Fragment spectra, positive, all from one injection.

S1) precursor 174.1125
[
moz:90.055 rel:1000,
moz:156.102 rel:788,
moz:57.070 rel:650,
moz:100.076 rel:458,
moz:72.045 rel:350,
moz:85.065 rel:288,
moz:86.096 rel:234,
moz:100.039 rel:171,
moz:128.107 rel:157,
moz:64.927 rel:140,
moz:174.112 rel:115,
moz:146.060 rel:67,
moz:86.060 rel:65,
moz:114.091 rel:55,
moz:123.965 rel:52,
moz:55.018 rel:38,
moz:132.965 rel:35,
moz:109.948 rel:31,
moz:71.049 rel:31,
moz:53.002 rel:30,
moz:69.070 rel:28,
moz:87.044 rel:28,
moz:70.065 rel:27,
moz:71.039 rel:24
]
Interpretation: C8H15NO3, [M+H]+: CCCCC(=O)NC(C)C(=O)O or an isomer (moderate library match). The isomer CCCCC(=O)NCCC(=O)O fits about as well. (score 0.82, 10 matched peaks). Retention time: 7.1 min.
Annotated peaks: 174.112 C8H16NO3+ (precursor); 156.102 C8H14NO2+ (loss of H2O); 128.107 C7H14NO+ (loss of CH2O2); 114.091 C6H12NO+ (loss of C2H4O2); 100.076 C5H10NO+ (loss of C3H6O2); 90.055 C3H8NO2+ (loss of C5H8O); 86.096 C5H12N+ (loss of C3H4O3); 86.060 C4H8NO+ (loss of C4H8O2); 85.065 C5H9O+ (loss of C3H7NO2); 72.045 C3H6NO+ (loss of C5H10O2); 57.070 C4H9+ (loss of C4H7NO3)

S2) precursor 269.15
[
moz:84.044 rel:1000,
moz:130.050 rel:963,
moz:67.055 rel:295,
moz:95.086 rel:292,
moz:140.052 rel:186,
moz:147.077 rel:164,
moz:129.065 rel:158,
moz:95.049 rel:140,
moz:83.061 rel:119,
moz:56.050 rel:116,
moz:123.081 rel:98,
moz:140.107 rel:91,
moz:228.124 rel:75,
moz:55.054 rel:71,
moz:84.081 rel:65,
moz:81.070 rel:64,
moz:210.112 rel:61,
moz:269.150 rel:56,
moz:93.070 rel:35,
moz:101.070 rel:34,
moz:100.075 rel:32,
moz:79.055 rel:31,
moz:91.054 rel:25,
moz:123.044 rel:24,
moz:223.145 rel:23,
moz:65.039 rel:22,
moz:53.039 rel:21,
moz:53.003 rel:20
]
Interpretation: C13H20N2O4, [M+H]+: FA 8:2 amide of glutamine or an isomer (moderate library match). Compound class: N-acyl amide. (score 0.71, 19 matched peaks). Retention time: 7.1 min.
Annotated peaks: 269.150 C13H21N2O4+ (precursor); 223.145 C12H19N2O2+ (loss of CH2O2); 147.077 C5H11N2O3+ (loss of C8H10O); 140.107 C8H14NO+ (loss of C5H7NO3); 130.050 C5H8NO3+ (loss of C8H13NO); 129.065 C5H9N2O2+ (loss of C8H12O2); 123.081 C8H11O+ (loss of C5H10N2O3); 123.044 C7H7O2+ (loss of C6H14N2O2); 101.070 C4H9N2O+ (loss of C9H12O3); 95.086 C7H11+ (loss of C6H10N2O4); 95.049 C6H7O+ (loss of C7H14N2O3); 93.070 C7H9+ (loss of C6H12N2O4); 91.054 C7H7+ (loss of C6H14N2O4); 84.081 C5H10N+ (loss of C8H11NO4); 84.044 C4H6NO+ (loss of C9H15NO3); 83.061 C4H7N2+ (loss of C9H14O4); 81.070 C6H9+ (loss of C7H12N2O4); 79.055 C6H7+ (loss of C7H14N2O4); 67.055 C5H7+

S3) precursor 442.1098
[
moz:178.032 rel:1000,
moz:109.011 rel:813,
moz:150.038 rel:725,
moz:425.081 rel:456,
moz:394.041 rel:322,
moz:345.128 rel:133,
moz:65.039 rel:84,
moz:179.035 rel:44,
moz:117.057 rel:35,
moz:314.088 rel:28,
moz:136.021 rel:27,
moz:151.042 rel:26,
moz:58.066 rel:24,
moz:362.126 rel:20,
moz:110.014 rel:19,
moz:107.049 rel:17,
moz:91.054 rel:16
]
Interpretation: Not annotated. Retention time: 7.1 min.

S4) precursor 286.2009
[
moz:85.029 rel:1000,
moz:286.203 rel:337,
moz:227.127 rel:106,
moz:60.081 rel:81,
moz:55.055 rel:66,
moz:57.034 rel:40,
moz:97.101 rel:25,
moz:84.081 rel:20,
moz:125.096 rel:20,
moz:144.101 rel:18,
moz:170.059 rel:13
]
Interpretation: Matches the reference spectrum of CAR 8:1: C15H27NO4, ion [M+H]+. Belongs to acylcarnitine. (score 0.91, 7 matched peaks). Retention time: 7.1 min.
Annotated peaks: 286.203 C15H28NO4+ (precursor); 227.127 C12H19O4+ (loss of C3H9N); 144.101 C7H14NO2+ (loss of C8H14O2); 125.096 C8H13O+ (loss of C7H15NO3); 97.101 C7H13+ (loss of C8H15NO4); 85.029 C4H5O2+; 60.081 C3H10N+; 55.055 C4H7+

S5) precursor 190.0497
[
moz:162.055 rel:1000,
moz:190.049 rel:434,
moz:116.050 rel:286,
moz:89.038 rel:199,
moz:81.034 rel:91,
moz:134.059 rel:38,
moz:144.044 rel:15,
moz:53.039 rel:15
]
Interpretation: Kynurenic acid, C10H7NO3, [M+H]+, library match (level 2). SMILES O=C(O)c1cc(=O)c2ccccc2[nH]1. Belongs to Organoheterocyclic compounds / Quinolines and derivatives. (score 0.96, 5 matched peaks). Retention time: 7.2 min.
Annotated peaks: 190.049 C10H8NO3+ (precursor); 162.055 C9H8NO2+ (loss of CO); 144.044 C9H6NO+ (loss of CH2O2); 134.059 C8H8NO+ (loss of C2O2); 116.050 C8H6N+ (loss of C2H2O3); 89.038 C7H5+ (loss of C3H3NO3)

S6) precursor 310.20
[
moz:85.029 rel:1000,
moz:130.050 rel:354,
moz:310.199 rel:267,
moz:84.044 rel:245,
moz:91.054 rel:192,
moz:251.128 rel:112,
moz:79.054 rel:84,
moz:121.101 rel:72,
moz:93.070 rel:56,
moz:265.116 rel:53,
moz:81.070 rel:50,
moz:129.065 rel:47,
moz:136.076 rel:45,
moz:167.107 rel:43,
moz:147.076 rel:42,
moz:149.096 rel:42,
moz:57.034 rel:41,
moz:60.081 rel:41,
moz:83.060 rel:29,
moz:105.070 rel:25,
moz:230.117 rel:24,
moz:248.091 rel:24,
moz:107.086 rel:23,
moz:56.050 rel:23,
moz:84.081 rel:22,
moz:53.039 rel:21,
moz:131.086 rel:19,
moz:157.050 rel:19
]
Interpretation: Lipid: CAR 10:3 (C17H27NO4, [M+H]+). Double-bond position and branching are not determined. Retention time: 7.2 min.
Annotated peaks: 310.199 C17H28NO4+ (precursor); 251.128 C14H19O4+ (loss of C3H9N); 167.107 C10H15O2+ (loss of C7H13NO2); 149.096 C10H13O+ (loss of C7H15NO3); 136.076 C8H10NO+ (loss of C9H18O3); 130.050 C5H8NO3+ (loss of C12H20O); 121.101 C9H13+ (loss of C8H15NO4); 93.070 C7H9+; 91.054 C7H7+; 85.029 C4H5O2+; 84.044 C4H6NO+; 81.070 C6H9+; 79.054 C6H7+; 60.081 C3H10N+; 57.034 C3H5O+

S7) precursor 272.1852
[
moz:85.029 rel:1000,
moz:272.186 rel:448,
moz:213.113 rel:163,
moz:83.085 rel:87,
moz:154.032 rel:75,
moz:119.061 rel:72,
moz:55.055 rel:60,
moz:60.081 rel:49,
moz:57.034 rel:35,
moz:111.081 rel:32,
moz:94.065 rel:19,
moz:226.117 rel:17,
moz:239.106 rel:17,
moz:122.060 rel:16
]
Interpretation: Fragments are those of a acylcarnitine. Mass fits CAR 7:1, C14H25NO4, as [M+H]+. Retention time: 7.2 min.
Annotated peaks: 272.186 C14H26NO4+ (precursor); 85.029 C4H5O2+ (loss of C10H21NO2); 83.085 C6H11+ (loss of C8H15NO4); 60.081 C3H10N+; 55.055 C4H7+

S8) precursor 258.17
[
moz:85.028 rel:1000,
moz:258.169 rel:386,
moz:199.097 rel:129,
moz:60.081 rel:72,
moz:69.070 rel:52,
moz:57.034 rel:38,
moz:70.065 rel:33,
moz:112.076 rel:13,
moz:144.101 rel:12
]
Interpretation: Fragments are those of a acylcarnitine. Mass fits CAR 6:1, C13H23NO4, as [M+H]+. Retention time: 7.2 min.
Annotated peaks: 258.169 C13H24NO4+ (precursor); 199.097 C10H15O4+ (loss of C3H9N); 85.028 C4H5O2+ (loss of C9H19NO2); 69.070 C5H9+ (loss of C8H15NO4); 60.081 C3H10N+ (loss of C10H14O4)

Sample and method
Species: Homo sapiens
Mass spectrometer: Q Exactive
Preparation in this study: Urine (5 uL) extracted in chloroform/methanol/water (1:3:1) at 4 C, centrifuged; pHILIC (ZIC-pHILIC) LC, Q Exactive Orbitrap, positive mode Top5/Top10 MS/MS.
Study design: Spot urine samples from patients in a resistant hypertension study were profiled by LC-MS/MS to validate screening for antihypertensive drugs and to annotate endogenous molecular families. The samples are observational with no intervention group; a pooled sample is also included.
Clinical group: resistant hypertension patients
Extract: chloroform/methanol/water (1:3:1)
Smoking: ExSmoker
Method: pHILIC, Q Exactive, positive mode MS/MS
Material: urine
Title: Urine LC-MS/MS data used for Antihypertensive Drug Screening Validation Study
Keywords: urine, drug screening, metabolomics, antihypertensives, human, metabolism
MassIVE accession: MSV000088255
